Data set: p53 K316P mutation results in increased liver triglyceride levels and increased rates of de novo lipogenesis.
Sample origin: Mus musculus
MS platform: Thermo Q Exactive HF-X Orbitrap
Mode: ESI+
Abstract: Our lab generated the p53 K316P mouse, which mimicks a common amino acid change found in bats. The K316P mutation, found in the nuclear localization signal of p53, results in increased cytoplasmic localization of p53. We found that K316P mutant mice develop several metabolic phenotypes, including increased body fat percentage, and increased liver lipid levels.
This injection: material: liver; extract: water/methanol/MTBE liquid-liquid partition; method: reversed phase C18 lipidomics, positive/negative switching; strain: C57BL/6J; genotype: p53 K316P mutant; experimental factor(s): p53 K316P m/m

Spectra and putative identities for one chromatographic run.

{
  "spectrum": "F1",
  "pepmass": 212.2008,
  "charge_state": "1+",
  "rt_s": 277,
  "peaks": [[212.2009,1.000,"precursor"],[177.1639,0.336,"C13H21+"],[195.1744,0.228,"C13H23O+"],[97.1016,0.205,"C7H13+"],[83.0861,0.135,"C6H11+"],[69.0705,0.131,"C5H9+"],[95.0860,0.111,"C7H11+"],[111.1172,0.100,"C8H15+"],[121.1013,0.092],[114.0917,0.088,"C6H12NO+"],[100.0761,0.079,"C5H10NO+"],[81.0704,0.074,"C6H9+"],[128.1073,0.069,"C7H14NO+"],[135.1172,0.064,"C10H15+"],[97.0652,0.060,"C6H9O+"],[57.0705,0.059,"C4H9+"],[107.0860,0.058,"C8H11+"],[125.0964,0.053,"C8H13O+"],[109.1017,0.051,"C8H13+"],[55.0549,0.051,"C4H7+"],[111.0808,0.051,"C7H11O+"],[71.0862,0.046,"C5H11+"],[86.0605,0.040,"C4H8NO+"],[139.1118,0.035,"C9H15O+"],[142.1225,0.031,"C8H16NO+"],[93.0703,0.027,"C7H9+"],[156.1381,0.026,"C9H18NO+"],[153.1645,0.026,"C11H21+"],[123.1171,0.025,"C9H15+"],[85.0651,0.024,"C5H9O+"],[137.1323,0.024,"C10H17+"],[170.1904,0.023,"C11H24N+"],[71.0496,0.022,"C4H7O+"],[85.1016,0.021,"C6H13+"],[149.1328,0.019,"C11H17+"],[67.0545,0.018,"C5H7+"]]
}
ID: Ion formula C13H26NO+; adduct and structure open.

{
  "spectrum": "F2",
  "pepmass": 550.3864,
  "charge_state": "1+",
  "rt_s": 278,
  "peaks": [[184.0733,1.000,"C5H15NO4P+"],[104.1074,0.598,"C5H14NO+"],[550.3874,0.144,"precursor"],[86.0969,0.114,"C5H12N+"],[532.3755,0.067],[215.0235,0.055],[125.0005,0.026],[60.0817,0.023],[89.0603,0.021],[215.0482,0.019],[367.3217,0.017],[258.1104,0.014],[60.9016,0.014],[506.3619,0.012],[97.1019,0.011],[148.9237,0.010]]
}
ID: lysophosphatidylcholine; LPC 20:1; C28H56NO7P; [M+H]+. The chain is known only by its carbons and double bonds.

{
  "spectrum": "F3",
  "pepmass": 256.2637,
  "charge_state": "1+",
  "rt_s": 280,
  "peaks": [[256.2638,1.000,"precursor"],[88.0764,0.052,"C4H10NO+"],[102.0920,0.033,"C5H12NO+"],[57.0707,0.018,"C4H9+"],[74.0605,0.013,"C3H8NO+"],[216.2525,0.012],[116.1069,0.011,"C6H14NO+"],[71.0860,0.007,"C5H11+"],[100.0762,0.007,"C5H10NO+"],[69.0705,0.006,"C5H9+"],[130.1229,0.006,"C7H16NO+"],[83.0859,0.005,"C6H11+"]]
}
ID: Palmitamide, C16H33NO, [M+H]+, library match (level 2). SMILES NC(=O)CCCCCCCCCCCCCCC Chain isomers are possible.

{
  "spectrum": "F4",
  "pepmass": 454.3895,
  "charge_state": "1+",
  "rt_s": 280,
  "peaks": [[85.0290,1.000,"C4H5O2+"],[454.3900,0.744,"precursor"],[60.0815,0.154,"C3H10N+"],[144.1020,0.036],[395.3165,0.033],[57.0706,0.027],[71.0862,0.027],[293.2830,0.019],[283.1932,0.018],[109.1015,0.016],[95.0860,0.014],[269.1760,0.014],[297.2050,0.014],[83.0863,0.013],[241.1424,0.013],[121.1011,0.013],[85.1016,0.013],[177.1644,0.013],[57.0342,0.012],[81.0708,0.011],[69.0706,0.011],[255.1619,0.011],[97.1016,0.010]]
}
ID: Fragments are those of a acylcarnitine. Mass fits CAR 20:1, C27H51NO4, as [M+H]+.

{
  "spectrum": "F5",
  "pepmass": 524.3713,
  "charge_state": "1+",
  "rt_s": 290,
  "peaks": [[184.0734,1.000,"C5H15NO4P+"],[104.1074,0.714,"C5H14NO+"],[524.3715,0.154,"precursor"],[86.0971,0.089,"C5H12N+"],[506.3623,0.084,"C26H53NO6P+"],[341.3063,0.031],[60.0814,0.028],[125.0002,0.028],[258.1108,0.012],[447.2870,0.011]]
}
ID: Fragments are those of a lysophosphatidylcholine. Mass fits LPC 18:0, C26H54NO7P, as [M+H]+.

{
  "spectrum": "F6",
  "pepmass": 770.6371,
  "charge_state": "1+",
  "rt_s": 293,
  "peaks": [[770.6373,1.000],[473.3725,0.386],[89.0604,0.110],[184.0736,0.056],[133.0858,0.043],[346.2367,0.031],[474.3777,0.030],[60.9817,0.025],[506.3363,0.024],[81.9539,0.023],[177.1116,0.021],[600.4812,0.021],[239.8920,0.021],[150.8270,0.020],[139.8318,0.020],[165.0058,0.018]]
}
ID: No annotation.

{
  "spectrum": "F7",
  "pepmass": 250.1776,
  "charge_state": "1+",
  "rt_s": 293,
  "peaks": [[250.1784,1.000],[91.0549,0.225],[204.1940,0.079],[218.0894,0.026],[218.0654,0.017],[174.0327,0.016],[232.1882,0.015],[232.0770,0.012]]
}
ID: No confident match or formula.

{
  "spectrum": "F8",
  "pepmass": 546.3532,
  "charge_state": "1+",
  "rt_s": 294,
  "peaks": [[487.2796,1.000,"C23H45NaO7P+"],[104.1073,0.879,"C5H14NO+"],[146.9818,0.202,"C2H5NaO4P+"],[86.0969,0.163,"C5H12N+"],[341.3046,0.133],[89.0604,0.034],[443.2511,0.033],[51.0499,0.020],[109.1014,0.017,"C8H13+"],[159.1976,0.015]]
}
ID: LPC 18:0, C26H54NO7P, [M+Na]+ (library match). Branching and the place of the chain on the backbone are not determined.

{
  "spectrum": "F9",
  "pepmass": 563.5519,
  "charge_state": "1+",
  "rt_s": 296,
  "peaks": [[282.2798,1.000,"C18H36NO+"],[247.2427,0.365,"C18H31+"],[265.2529,0.362,"C18H33O+"],[57.0707,0.233,"C4H9+"],[97.1021,0.208,"C7H13+"],[69.0706,0.194,"C5H9+"],[83.0862,0.181,"C6H11+"],[121.1016,0.178,"C9H13+"],[109.1019,0.154,"C8H13+"],[95.0861,0.141,"C7H11+"],[62.9302,0.122],[553.2018,0.121],[400.4748,0.117],[67.0076,0.117],[337.9455,0.108],[149.1326,0.107,"C11H17+"],[114.0920,0.104,"C6H12NO+"],[302.2040,0.103],[90.9890,0.102]]
}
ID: Ion formula C36H71N2O2+; adduct and structure open.

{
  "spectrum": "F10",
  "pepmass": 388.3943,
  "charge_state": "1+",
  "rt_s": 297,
  "peaks": [[388.3945,1.000,"precursor"],[296.3317,0.209,"C20H42N+"],[91.0548,0.208,"C7H7+"],[58.0659,0.070,"C3H8N+"],[216.1214,0.039],[216.0958,0.018],[86.0404,0.009],[329.7094,0.009],[62.9369,0.009]]
}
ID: [M]+ of C27H50N: N-Benzyldimethylstearyl ammonium, CCCCCCCCCCCCCCCCCC[N+](C)(C)Cc1ccccc1, or an isomer much like it.
Possible structures for C27H50N [M]+ (probability): 96% N-Benzyldimethylstearyl ammonium, CCCCCCCCCCCCCCCCCC[N+](C)(C)Cc1ccccc1; 4% not listed

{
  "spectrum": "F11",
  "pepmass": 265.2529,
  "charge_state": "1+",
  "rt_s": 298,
  "peaks": [[265.2525,1.000,"precursor"],[247.2423,0.298,"C18H31+"],[97.1017,0.282,"C7H13+"],[83.0862,0.271,"C6H11+"],[95.0861,0.260,"C7H11+"],[69.0706,0.248,"C5H9+"],[81.0705,0.208,"C6H9+"],[135.1170,0.181,"C10H15+"],[121.1016,0.151,"C9H13+"],[109.1016,0.147,"C8H13+"],[111.1173,0.142,"C8H15+"],[149.1326,0.123,"C11H17+"],[57.0706,0.108,"C4H9+"],[123.1171,0.084,"C9H15+"],[67.0549,0.084,"C5H7+"],[111.0810,0.080,"C7H11O+"],[55.0550,0.079,"C4H7+"],[71.0863,0.074,"C5H11+"],[97.0654,0.072,"C6H9O+"],[163.1484,0.071,"C12H19+"],[107.0860,0.068,"C8H11+"],[93.0704,0.049,"C7H9+"],[125.0965,0.048,"C8H13O+"],[137.1326,0.047,"C10H17+"],[177.1637,0.044,"C13H21+"],[151.1484,0.043,"C11H19+"],[85.1018,0.042,"C6H13+"],[165.1640,0.040,"C12H21+"],[139.1118,0.034,"C9H15O+"],[125.1327,0.032,"C9H17+"],[191.1795,0.030,"C14H23+"],[85.0652,0.026,"C5H9O+"],[79.0547,0.025,"C6H7+"],[71.0496,0.024,"C4H7O+"],[99.0807,0.023,"C6H11O+"],[57.0341,0.022,"C3H5O+"]]
}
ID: Ion formula C18H33O+; adduct and structure open.

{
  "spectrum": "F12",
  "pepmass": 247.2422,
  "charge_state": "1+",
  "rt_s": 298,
  "peaks": [[247.2424,1.000,"precursor"],[135.1171,0.389,"C10H15+"],[121.1015,0.302,"C9H13+"],[149.1328,0.244,"C11H17+"],[95.0861,0.163,"C7H11+"],[81.0705,0.150,"C6H9+"],[107.0860,0.144,"C8H11+"],[163.1484,0.134,"C12H19+"],[93.0705,0.114,"C7H9+"],[109.1017,0.111,"C8H13+"],[177.1640,0.085,"C13H21+"],[191.1796,0.071,"C14H23+"],[67.0550,0.069,"C5H7+"],[83.0862,0.055,"C6H11+"],[69.0706,0.053,"C5H9+"],[165.1639,0.045,"C12H21+"],[123.1172,0.044,"C9H15+"],[97.1018,0.044,"C7H13+"],[79.0549,0.039,"C6H7+"],[214.8266,0.035],[151.1483,0.035,"C11H19+"],[205.1954,0.034,"C15H25+"],[57.0706,0.033,"C4H9+"],[137.1323,0.027,"C10H17+"],[71.0864,0.023,"C5H11+"],[55.0549,0.019,"C4H7+"],[179.1799,0.013],[111.1170,0.013],[85.1017,0.013],[219.2112,0.009],[60.9714,0.009],[214.8016,0.009]]
}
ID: Ion formula C18H31+; adduct and structure open.

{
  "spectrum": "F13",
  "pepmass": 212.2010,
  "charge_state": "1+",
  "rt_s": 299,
  "peaks": [[212.2008,1.000,"precursor"],[177.1638,0.323,"C13H21+"],[97.1016,0.221,"C7H13+"],[195.1744,0.216,"C13H23O+"],[83.0860,0.154,"C6H11+"],[69.0705,0.134,"C5H9+"],[121.1014,0.107],[95.0860,0.100,"C7H11+"],[114.0915,0.094,"C6H12NO+"],[111.1171,0.079,"C8H15+"],[100.0760,0.078,"C5H10NO+"],[111.0807,0.067,"C7H11O+"],[57.0705,0.066,"C4H9+"],[81.0704,0.066,"C6H9+"],[135.1170,0.059,"C10H15+"],[107.0858,0.057,"C8H11+"],[125.0960,0.055,"C8H13O+"],[97.0652,0.054,"C6H9O+"],[128.1069,0.051,"C7H14NO+"],[71.0862,0.049,"C5H11+"],[55.0549,0.048,"C4H7+"],[139.1113,0.044,"C9H15O+"],[109.1017,0.044,"C8H13+"],[86.0606,0.039,"C4H8NO+"],[142.1226,0.037,"C8H16NO+"],[156.1381,0.030,"C9H18NO+"],[93.0701,0.030,"C7H9+"],[85.0653,0.030,"C5H9O+"],[153.1640,0.029,"C11H21+"],[123.1169,0.026,"C9H15+"],[149.1322,0.026,"C11H17+"],[170.1904,0.026,"C11H24N+"],[67.0548,0.019,"C5H7+"],[58.0657,0.019,"C3H8N+"],[153.1271,0.018,"C10H17O+"],[85.1016,0.017,"C6H13+"]]
}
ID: Ion formula C13H26NO+; adduct and structure open.

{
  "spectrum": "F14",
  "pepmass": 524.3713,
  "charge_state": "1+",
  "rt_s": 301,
  "peaks": [[184.0734,1.000,"C5H15NO4P+"],[104.1074,0.686,"C5H14NO+"],[524.3721,0.168,"precursor"],[86.0969,0.098,"C5H12N+"],[506.3602,0.081,"C26H53NO6P+"],[341.3052,0.031],[125.0000,0.030],[60.0813,0.028],[60.9806,0.017],[258.1095,0.015],[447.2864,0.013]]
}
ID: LPC 18:0, C26H54NO7P, [M+H]+; lysophosphatidylcholine by its class-specific fragments.

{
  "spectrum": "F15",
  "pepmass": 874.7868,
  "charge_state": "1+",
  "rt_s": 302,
  "peaks": [[577.5220,1.000,"C37H69O4+"],[575.5027,0.791],[601.5176,0.750],[184.0738,0.507],[81.0706,0.447,"C6H9+"],[95.0860,0.442,"C7H11+"],[60.9817,0.414],[109.1017,0.355,"C8H13+"],[71.0864,0.349,"C5H11+"],[227.2005,0.331,"C14H27O2+"],[83.0862,0.286,"C6H11+"],[817.5754,0.269],[89.0602,0.251],[135.1170,0.235,"C10H15+"],[67.0549,0.234,"C5H7+"],[492.9638,0.209]]
}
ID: Level 3: TG 52:3 | C55H100O6 | [M+NH4]+. Only the total of carbons and double bonds is known.

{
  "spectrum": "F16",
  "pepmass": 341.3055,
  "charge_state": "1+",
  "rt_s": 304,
  "peaks": [[341.3062,1.000,"precursor"],[57.0707,0.278,"C4H9+"],[71.0862,0.211,"C5H11+"],[85.1018,0.122,"C6H13+"],[95.0863,0.102,"C7H11+"],[97.1017,0.075,"C7H13+"],[81.0705,0.069,"C6H9+"],[109.1013,0.060,"C8H13+"],[83.0864,0.054,"C6H11+"],[57.0341,0.043,"C3H5O+"],[69.0705,0.039,"C5H9+"],[296.2957,0.035],[67.0548,0.031,"C5H7+"],[285.2804,0.021,"C18H37O2+"],[111.1172,0.019,"C8H15+"],[55.0551,0.017,"C4H7+"],[123.1173,0.016,"C9H15+"],[137.1326,0.016,"C10H17+"],[270.2061,0.014],[154.1225,0.013],[99.1175,0.012,"C7H15+"],[135.1166,0.011,"C10H15+"],[210.7915,0.011]]
}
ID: Lipid MG 18:0 (C21H42O4, [M+H-H2O]+); chains and positions are not fixed.

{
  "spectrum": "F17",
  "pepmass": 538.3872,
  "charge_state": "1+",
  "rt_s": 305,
  "peaks": [[184.0734,1.000,"C5H15NO4P+"],[104.1074,0.604,"C5H14NO+"],[538.3884,0.380,"precursor"],[215.0963,0.098],[86.0970,0.097,"C5H12N+"],[520.3721,0.084],[215.0698,0.049],[317.2314,0.043],[60.8887,0.039],[60.0814,0.031],[88.1132,0.029],[302.2082,0.024],[258.1103,0.022]]
}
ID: Fragments are those of a lysophosphatidylcholine. Mass fits LPC 19:0, C27H56NO7P, as [M+H]+.

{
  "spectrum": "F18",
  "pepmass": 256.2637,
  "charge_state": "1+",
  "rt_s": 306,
  "peaks": [[256.2635,1.000,"precursor"],[88.0764,0.040,"C4H10NO+"],[102.0919,0.024,"C5H12NO+"],[57.0704,0.020,"C4H9+"],[216.8321,0.017],[116.1072,0.011,"C6H14NO+"],[71.0863,0.010,"C5H11+"],[216.8060,0.009],[74.0607,0.007,"C3H8NO+"],[105.0569,0.006],[85.1013,0.005,"C6H13+"],[174.8254,0.005],[92.9952,0.005],[100.9897,0.005],[71.0495,0.005,"C4H7O+"]]
}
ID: Ion C16H34NO+, likely [M+H]+ of C16H33NO; structure open.
